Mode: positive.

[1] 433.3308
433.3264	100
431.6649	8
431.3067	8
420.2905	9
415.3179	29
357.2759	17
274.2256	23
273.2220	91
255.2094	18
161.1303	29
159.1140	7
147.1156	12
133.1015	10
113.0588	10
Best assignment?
Ion formula C27H45O4+; adduct and structure open. Confidence 0.97. Observed at 7.7 min.
Possible structures for C27H44O4 [M+H]+ (probability): CC1COC(C2(O)OC3CC4C5CCC6CC(O)CCC6(C)C5CCC4(C)C3C2C)C1: 0.14; CC1COC2(OC3CC4C5CCC6CC(O)CCC6(C)C5CCC4(C)C3C2C)C1CO: 0.09; CC1COC2(OC3CC4C5CCC6CC(O)CCC6(C)C5CCC4(C)C3C2C)C(O)C1: 0.06; Barbourgenin, CC1C2C(CC3C4CCC5CC(O)CCC5(C)C4CCC32C)OC12CCC(CO)CO2: 0.04; something else: 0.67
Assigned peaks: 113.0588: C6H9O2+; 133.1015: C10H13+; 147.1156: C11H15+; 255.2094: C19H27+; 273.2220: C19H29O+; 357.2759: C24H37O2+ (loss of C3H8O2); 415.3179: C27H43O3+ (loss of H2O); 433.3264: C27H45O4+ precursor

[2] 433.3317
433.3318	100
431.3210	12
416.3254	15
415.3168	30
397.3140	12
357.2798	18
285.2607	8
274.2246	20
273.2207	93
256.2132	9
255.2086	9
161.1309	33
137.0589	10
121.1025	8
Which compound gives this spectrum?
Ion formula C27H45O4+; adduct and structure open. Confidence 0.99. Observed at 7.7 min.
Possible structures for C27H44O4 [M+H]+ (probability): CC1COC(C2(O)OC3CC4C5CCC6CC(O)CCC6(C)C5CCC4(C)C3C2C)C1: 0.10; CC1COC2(OC3CC4C5CCC6CC(O)CCC6(C)C5CCC4(C)C3C2C)C1CO: 0.07; CC1COC2(OC3CC4C5CCC6CC(O)CCC6(C)C5CCC4(C)C3C2C)C(O)C1: 0.05; Barbourgenin, CC1C2C(CC3C4CCC5CC(O)CCC5(C)C4CCC32C)OC12CCC(CO)CO2: 0.03; something else: 0.75
Assigned peaks: 137.0589: C8H9O2+; 161.1309: C12H17+; 255.2086: C19H27+; 273.2207: C19H29O+; 357.2798: C24H37O2+ (loss of C3H8O2); 415.3168: C27H43O3+ (loss of H2O); 433.3318: C27H45O4+ precursor

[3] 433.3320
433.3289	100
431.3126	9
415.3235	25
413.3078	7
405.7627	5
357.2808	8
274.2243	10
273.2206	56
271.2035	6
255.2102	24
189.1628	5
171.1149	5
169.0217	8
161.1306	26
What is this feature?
Ion formula C27H45O4+; adduct and structure open. Confidence 0.96. Observed at 7.7 min.
Possible structures for C27H44O4 [M+H]+ (probability): CC1COC(C2(O)OC3CC4C5CCC6CC(O)CCC6(C)C5CCC4(C)C3C2C)C1: 0.14; CC1COC2(OC3CC4C5CCC6CC(O)CCC6(C)C5CCC4(C)C3C2C)C(O)C1: 0.06; CC1COC2(OC3CC4C5CCC6CC(O)CCC6(C)C5CCC4(C)C3C2C)C1CO: 0.06; CC1C2C(CC3C4CCC5CC(O)CCC5(C)C4C(O)CC32C)OC12CCC(C)(C)O2: 0.04; Barbourgenin, CC1C2C(CC3C4CCC5CC(O)CCC5(C)C4CCC32C)OC12CCC(CO)CO2: 0.04; something else: 0.66
Assigned peaks: 189.1628: C14H21+; 255.2102: C19H27+; 271.2035: C19H27O+; 273.2206: C19H29O+; 357.2808: C24H37O2+ (loss of C3H8O2); 433.3289: C27H45O4+ precursor

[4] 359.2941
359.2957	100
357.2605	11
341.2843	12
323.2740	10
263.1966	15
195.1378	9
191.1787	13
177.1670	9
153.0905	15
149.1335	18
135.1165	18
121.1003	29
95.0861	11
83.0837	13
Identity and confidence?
Ion formula C24H39O2+; adduct and structure open. Confidence 1.00. Observed at 7.8 min.
Assigned peaks: 95.0861: C7H11+; 121.1003: C9H13+; 135.1165: C10H15+; 149.1335: C11H17+; 153.0905: C9H13O2+; 191.1787: C14H23+; 195.1378: C12H19O2+; 323.2740: C24H35+ (loss of 2 H2O); 341.2843: C24H37O+ (loss of H2O); 359.2957: C24H39O2+ precursor

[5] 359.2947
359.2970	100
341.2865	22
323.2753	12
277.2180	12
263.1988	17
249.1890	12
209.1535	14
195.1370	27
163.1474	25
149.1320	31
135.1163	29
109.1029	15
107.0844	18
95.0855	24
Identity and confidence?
Ion formula C24H39O2+; adduct and structure open. Likely class: Steroids and steroid derivatives. Confidence 1.00. Observed at 7.8 min.
Assigned peaks: 95.0855: C7H11+; 107.0844: C8H11+; 135.1163: C10H15+; 149.1320: C11H17+; 163.1474: C12H19+; 195.1370: C12H19O2+; 209.1535: C13H21O2+; 263.1988: C17H27O2+ (loss of C7H12); 277.2180: C18H29O2+ (loss of C6H10); 323.2753: C24H35+ (loss of 2 H2O); 359.2970: C24H39O2+ precursor

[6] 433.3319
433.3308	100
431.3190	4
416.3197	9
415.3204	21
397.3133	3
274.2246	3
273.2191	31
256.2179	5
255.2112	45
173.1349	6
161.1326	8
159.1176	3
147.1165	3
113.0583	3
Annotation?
Ion C27H45O4+, likely [M+H]+ of C27H44O4; structure open. Confidence 0.94. Observed at 7.9 min.
Assigned peaks: 113.0583: C6H9O2+; 147.1165: C11H15+; 159.1176: C12H15+; 161.1326: C12H17+; 255.2112: C19H27+; 273.2191: C19H29O+; 415.3204: C27H43O3+ (loss of H2O); 433.3308: C27H45O4+ precursor

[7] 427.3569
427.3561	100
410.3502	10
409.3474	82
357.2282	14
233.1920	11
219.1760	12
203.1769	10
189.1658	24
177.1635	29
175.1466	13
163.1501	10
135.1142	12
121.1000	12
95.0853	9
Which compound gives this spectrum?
Ion formula C29H47O2+; adduct and structure open. Confidence 1.00. Observed at 8.1 min.
Assigned peaks: 95.0853: C7H11+; 121.1000: C9H13+; 175.1466: C13H19+; 177.1635: C13H21+; 409.3474: C29H45O+ (loss of H2O); 427.3561: C29H47O2+ precursor

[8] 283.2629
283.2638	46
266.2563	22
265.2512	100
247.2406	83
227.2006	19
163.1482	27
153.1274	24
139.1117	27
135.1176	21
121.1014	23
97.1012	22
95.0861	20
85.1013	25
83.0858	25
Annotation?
Ion formula C18H35O2+; adduct and structure open. Confidence 1.00. Observed at 8.1 min.
Assigned peaks: 83.0858: C6H11+; 85.1013: C6H13+; 95.0861: C7H11+; 97.1012: C7H13+; 121.1014: C9H13+; 135.1176: C10H15+; 139.1117: C9H15O+; 153.1274: C10H17O+; 227.2006: C14H27O2+ (loss of C4H8); 247.2406: C18H31+ (loss of 2 H2O); 265.2512: C18H33O+ (loss of H2O); 283.2638: C18H35O2+ precursor

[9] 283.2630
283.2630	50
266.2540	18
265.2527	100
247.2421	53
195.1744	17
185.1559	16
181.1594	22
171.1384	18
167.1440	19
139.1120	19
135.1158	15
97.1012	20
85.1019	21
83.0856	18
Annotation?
Ion formula C18H35O2+; adduct and structure open. May be an in-source fragment. Confidence 1.00. Observed at 8.2 min.
Assigned peaks: 83.0856: C6H11+; 85.1019: C6H13+; 97.1012: C7H13+; 135.1158: C10H15+; 139.1120: C9H15O+; 167.1440: C11H19O+; 171.1384: C10H19O2+; 181.1594: C12H21O+; 195.1744: C13H23O+ (loss of C5H12O); 247.2421: C18H31+ (loss of 2 H2O); 265.2527: C18H33O+ (loss of H2O); 283.2630: C18H35O2+ precursor

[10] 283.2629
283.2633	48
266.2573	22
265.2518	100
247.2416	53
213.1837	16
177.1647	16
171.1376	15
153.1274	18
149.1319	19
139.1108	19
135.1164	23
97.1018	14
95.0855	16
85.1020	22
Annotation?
Ion formula C18H35O2+; adduct and structure open. May be an in-source fragment. Confidence 1.00. Observed at 8.2 min.
Assigned peaks: 85.1020: C6H13+; 95.0855: C7H11+; 97.1018: C7H13+; 135.1164: C10H15+; 139.1108: C9H15O+; 149.1319: C11H17+; 153.1274: C10H17O+; 171.1376: C10H19O2+; 213.1837: C13H25O2+ (loss of C5H10); 247.2416: C18H31+ (loss of 2 H2O); 265.2518: C18H33O+ (loss of H2O); 283.2633: C18H35O2+ precursor

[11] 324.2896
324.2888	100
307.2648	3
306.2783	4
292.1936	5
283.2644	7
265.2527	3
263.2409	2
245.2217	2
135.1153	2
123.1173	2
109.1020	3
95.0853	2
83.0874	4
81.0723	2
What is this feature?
Ion formula C20H38NO2+; adduct and structure open. Confidence 1.00. Observed at 8.2 min.
Assigned peaks: 95.0853: C7H11+; 109.1020: C8H13+; 123.1173: C9H15+; 135.1153: C10H15+; 265.2527: C18H33O+ (loss of C2H5NO); 283.2644: C18H35O2+ (loss of C2H3N); 306.2783: C20H36NO+ (loss of H2O); 307.2648: C20H35O2+ (loss of NH3); 324.2888: C20H38NO2+ precursor

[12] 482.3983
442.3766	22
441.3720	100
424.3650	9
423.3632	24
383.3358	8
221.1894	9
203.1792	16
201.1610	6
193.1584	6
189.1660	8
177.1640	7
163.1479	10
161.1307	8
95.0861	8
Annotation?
Ion formula C32H52NO2+; adduct and structure open. Another ion of the same compound would help confirm this. Confidence 0.90. Observed at 8.3 min.
Assigned peaks: 95.0861: C7H11+; 163.1479: C12H19+; 177.1640: C13H21+; 193.1584: C13H21O+; 203.1792: C15H23+; 221.1894: C15H25O+; 423.3632: C30H47O+ (loss of C2H5NO); 441.3720: C30H49O2+ (loss of C2H3N)

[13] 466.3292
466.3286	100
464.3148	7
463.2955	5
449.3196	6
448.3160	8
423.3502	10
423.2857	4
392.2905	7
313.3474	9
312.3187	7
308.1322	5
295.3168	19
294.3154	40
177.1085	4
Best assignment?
Ion formula C23H49NO6P+; adduct and structure open. Likely class: Glycerophospholipids. Confidence 0.97. Observed at 8.4 min.
Assigned peaks: 294.3154: C20H40N+; 313.3474: C21H45O+; 392.2905: C20H43NO4P+ (loss of C3H6O2); 423.2857: C21H44O6P+ (loss of C2H5N); 448.3160: C23H47NO5P+ (loss of H2O); 466.3286: C23H49NO6P+ precursor

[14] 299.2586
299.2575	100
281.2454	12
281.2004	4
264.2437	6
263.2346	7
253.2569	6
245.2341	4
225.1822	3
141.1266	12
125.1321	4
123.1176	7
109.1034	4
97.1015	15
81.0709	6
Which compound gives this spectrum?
Ion formula C18H35O3+; adduct and structure open. Confidence 1.00. Observed at 8.5 min.
Possible structures for C18H34O3 [M+H]+ (probability): FA 18:1+1O, CCCCCCCCC1OC1CCCCCCCC(=O)O: 0.07; 10-Oxooctadecanoic acid, CCCCCCCCC(=O)CCCCCCCCC(=O)O: 0.04; something else: 0.89
Assigned peaks: 81.0709: C6H9+; 97.1015: C7H13+; 123.1176: C9H15+; 125.1321: C9H17+; 141.1266: C9H17O+; 263.2346: C18H31O+ (loss of 2 H2O); 281.2454: C18H33O2+ (loss of H2O); 299.2575: C18H35O3+ precursor

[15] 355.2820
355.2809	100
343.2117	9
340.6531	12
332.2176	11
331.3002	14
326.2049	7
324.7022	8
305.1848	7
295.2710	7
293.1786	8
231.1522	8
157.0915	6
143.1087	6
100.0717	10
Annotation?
No confident match or formula. Observed at 8.9 min.

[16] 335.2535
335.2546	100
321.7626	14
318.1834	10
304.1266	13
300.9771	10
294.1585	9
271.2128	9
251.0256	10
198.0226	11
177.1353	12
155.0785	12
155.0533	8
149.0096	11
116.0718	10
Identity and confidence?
Not annotated. Observed at 9.1 min.

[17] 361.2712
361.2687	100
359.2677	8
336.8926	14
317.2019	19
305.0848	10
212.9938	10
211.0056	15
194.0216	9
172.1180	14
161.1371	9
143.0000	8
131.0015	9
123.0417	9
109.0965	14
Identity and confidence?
Unknown. Observed at 9.5 min.

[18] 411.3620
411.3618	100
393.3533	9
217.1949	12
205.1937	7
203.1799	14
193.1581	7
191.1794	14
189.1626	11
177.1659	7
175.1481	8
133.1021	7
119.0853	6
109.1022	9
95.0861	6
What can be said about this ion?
Ion formula C29H47O+; adduct and structure open. Likely class: Prenol lipids. Confidence 1.00. Observed at 9.5 min.
Assigned peaks: 95.0861: C7H11+; 109.1022: C8H13+; 119.0853: C9H11+; 133.1021: C10H13+; 175.1481: C13H19+; 189.1626: C14H21+; 191.1794: C14H23+; 193.1581: C13H21O+; 203.1799: C15H23+; 205.1937: C15H25+; 217.1949: C16H25+; 393.3533: C29H45+ (loss of H2O); 411.3618: C29H47O+ precursor

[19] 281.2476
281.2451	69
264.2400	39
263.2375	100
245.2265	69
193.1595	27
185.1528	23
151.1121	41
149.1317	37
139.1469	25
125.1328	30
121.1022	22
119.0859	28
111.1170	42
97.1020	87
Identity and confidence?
Ion formula C18H33O2+; adduct and structure open. Likely class: Fatty Acyls. Confidence 1.00. Observed at 9.5 min.
Assigned peaks: 97.1020: C7H13+; 111.1170: C8H15+; 119.0859: C9H11+; 121.1022: C9H13+; 125.1328: C9H17+; 139.1469: C10H19+; 149.1317: C11H17+; 151.1121: C10H15O+; 185.1528: C11H21O2+ (loss of C7H12); 193.1595: C13H21O+ (loss of C5H12O); 245.2265: C18H29+ (loss of 2 H2O); 263.2375: C18H31O+ (loss of H2O); 281.2451: C18H33O2+ precursor

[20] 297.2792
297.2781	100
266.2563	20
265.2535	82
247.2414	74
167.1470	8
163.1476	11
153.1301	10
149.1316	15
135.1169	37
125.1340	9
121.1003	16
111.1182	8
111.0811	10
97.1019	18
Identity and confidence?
Ion formula C19H37O2+; adduct and structure open. Likely class: Fatty Acyls. Confidence 1.00. Observed at 9.6 min.
Assigned peaks: 97.1019: C7H13+; 111.0811: C7H11O+; 121.1003: C9H13+; 135.1169: C10H15+; 149.1316: C11H17+; 163.1476: C12H19+; 247.2414: C18H31+ (loss of CH6O2); 265.2535: C18H33O+ (loss of CH4O); 297.2781: C19H37O2+ precursor

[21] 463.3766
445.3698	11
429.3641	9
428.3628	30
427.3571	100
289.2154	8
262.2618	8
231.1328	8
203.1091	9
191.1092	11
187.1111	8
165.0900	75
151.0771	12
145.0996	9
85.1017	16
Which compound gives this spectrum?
Ion formula C29H51O4+; adduct and structure open. Confidence 0.91. Observed at 9.8 min.
Assigned peaks: 85.1017: C6H13+; 145.0996: C11H13+; 165.0900: C10H13O2+; 187.1111: C13H15O+; 289.2154: C19H29O2+; 427.3571: C29H47O2+ (loss of 2 H2O); 445.3698: C29H49O3+ (loss of H2O)

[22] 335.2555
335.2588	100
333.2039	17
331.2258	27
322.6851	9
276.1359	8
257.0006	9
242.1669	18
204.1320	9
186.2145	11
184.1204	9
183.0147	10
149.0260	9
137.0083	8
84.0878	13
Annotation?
Not annotated. Observed at 10.0 min.

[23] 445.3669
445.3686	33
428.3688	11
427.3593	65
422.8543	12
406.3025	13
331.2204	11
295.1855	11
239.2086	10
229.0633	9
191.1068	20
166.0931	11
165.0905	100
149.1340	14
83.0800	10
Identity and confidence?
Ion formula C29H49O3+; adduct and structure open. Likely class: Prenol lipids. Confidence 0.96. Observed at 10.0 min.
Assigned peaks: 165.0905: C10H13O2+; 191.1068: C12H15O2+; 427.3593: C29H47O2+ (loss of H2O); 445.3686: C29H49O3+ precursor

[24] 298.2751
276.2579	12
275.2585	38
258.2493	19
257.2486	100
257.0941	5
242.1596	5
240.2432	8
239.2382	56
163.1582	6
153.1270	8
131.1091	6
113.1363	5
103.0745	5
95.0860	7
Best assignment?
Ion formula C18H36NO2+; adduct and structure open. Confidence 0.95. Observed at 10.1 min.
Assigned peaks: 95.0860: C7H11+; 103.0745: C5H11O2+; 153.1270: C10H17O+; 239.2382: C16H31O+ (loss of C2H5NO); 257.2486: C16H33O2+ (loss of C2H3N)

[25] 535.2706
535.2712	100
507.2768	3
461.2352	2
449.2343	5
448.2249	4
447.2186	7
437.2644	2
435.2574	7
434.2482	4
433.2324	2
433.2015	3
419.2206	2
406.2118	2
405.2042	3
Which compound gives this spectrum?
No annotation. Observed at 10.1 min.

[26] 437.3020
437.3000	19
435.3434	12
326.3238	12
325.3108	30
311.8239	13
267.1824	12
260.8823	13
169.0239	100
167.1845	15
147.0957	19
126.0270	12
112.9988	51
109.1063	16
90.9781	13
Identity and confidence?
No annotation. Observed at 10.6 min.

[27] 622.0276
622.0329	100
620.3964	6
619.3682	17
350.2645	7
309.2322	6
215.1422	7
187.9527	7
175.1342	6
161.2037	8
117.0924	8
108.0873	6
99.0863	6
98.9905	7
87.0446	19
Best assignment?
Unassigned. Observed at 11.1 min.

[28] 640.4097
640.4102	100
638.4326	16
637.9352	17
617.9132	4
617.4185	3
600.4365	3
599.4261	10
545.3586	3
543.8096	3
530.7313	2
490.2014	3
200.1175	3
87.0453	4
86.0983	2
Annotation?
No confident match or formula. Observed at 11.1 min.

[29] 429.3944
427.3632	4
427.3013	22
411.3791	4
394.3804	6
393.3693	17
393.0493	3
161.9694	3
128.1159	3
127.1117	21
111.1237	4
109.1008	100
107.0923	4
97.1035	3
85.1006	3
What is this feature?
Ion C26H53O4+, likely [M+H]+ of C26H52O4; structure open. Likely class: Fatty Acyls. Confidence 0.96. Observed at 11.4 min.
Assigned peaks: 109.1008: C8H13+; 127.1117: C8H15O+; 393.3693: C26H49O2+ (loss of 2 H2O); 411.3791: C26H51O3+ (loss of H2O)

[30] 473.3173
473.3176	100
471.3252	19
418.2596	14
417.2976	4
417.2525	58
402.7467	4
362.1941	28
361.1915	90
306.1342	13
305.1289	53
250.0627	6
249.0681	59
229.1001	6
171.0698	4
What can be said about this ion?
Ion C29H46O3P+, likely [M+H]+ of C29H45O3P; structure open. Likely class: Benzene and substituted derivatives. Confidence 0.90. Observed at 11.4 min.
Possible structures for C29H45O3P [M+H]+ (probability): CC(C)(C)c1ccc(OP(C)(=O)Oc2ccc(C(C)(C)C)cc2C(C)(C)C)c(C(C)(C)C)c1: 0.25; bis(2,4-ditert-butylphenyl) methyl phosphite, COP(Oc1ccc(C(C)(C)C)cc1C(C)(C)C)Oc1ccc(C(C)(C)C)cc1C(C)(C)C: 0.14; Cc1cc(C(C)(C)C)c(OP(O)Oc2ccc(C(C)(C)C)cc2C(C)(C)C)c(C(C)(C)C)c1: 0.11; something else: 0.50
Assigned peaks: 305.1289: C17H22O3P+; 361.1915: C21H30O3P+; 417.2525: C25H38O3P+ (loss of C4H8); 473.3176: C29H46O3P+ precursor

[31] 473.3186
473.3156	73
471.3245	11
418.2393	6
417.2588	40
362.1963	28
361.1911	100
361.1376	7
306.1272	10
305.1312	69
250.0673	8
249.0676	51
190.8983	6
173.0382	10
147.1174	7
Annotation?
Ion C29H46O3P+, likely [M+H]+ of C29H45O3P; structure open. Likely class: Benzene and substituted derivatives. Confidence 0.90. Observed at 11.4 min.
Possible structures for C29H45O3P [M+H]+ (probability): CC(C)(C)c1ccc(OP(C)(=O)Oc2ccc(C(C)(C)C)cc2C(C)(C)C)c(C(C)(C)C)c1: 0.25; bis(2,4-ditert-butylphenyl) methyl phosphite, COP(Oc1ccc(C(C)(C)C)cc1C(C)(C)C)Oc1ccc(C(C)(C)C)cc1C(C)(C)C: 0.14; Cc1cc(C(C)(C)C)c(OP(O)Oc2ccc(C(C)(C)C)cc2C(C)(C)C)c(C(C)(C)C)c1: 0.11; something else: 0.50
Assigned peaks: 147.1174: C11H15+; 305.1312: C17H22O3P+; 361.1911: C21H30O3P+; 473.3156: C29H46O3P+ precursor

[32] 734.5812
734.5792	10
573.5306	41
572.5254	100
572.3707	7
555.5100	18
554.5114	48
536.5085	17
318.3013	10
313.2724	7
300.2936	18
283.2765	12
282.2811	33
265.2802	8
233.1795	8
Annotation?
Ion C40H80NO10+, likely [M+H]+ of C40H79NO10; structure open. Likely class: Sphingolipids. Confidence 0.94. Observed at 11.6 min.
Assigned peaks: 313.2724: C19H37O3+; 318.3013: C18H40NO3+; 554.5114: C34H68NO4+; 555.5100: C38H67O2+; 572.5254: C34H70NO5+; 734.5792: C40H80NO10+ precursor

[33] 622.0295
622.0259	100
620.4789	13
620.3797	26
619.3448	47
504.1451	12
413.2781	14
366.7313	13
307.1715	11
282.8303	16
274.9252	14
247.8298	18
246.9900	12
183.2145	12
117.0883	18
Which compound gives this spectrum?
Not annotated. Observed at 12.0 min.

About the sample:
Source: Mus musculus
Instrument: maXis
This injection: material: cecum
Study: CalTech murine model autism study
Tags: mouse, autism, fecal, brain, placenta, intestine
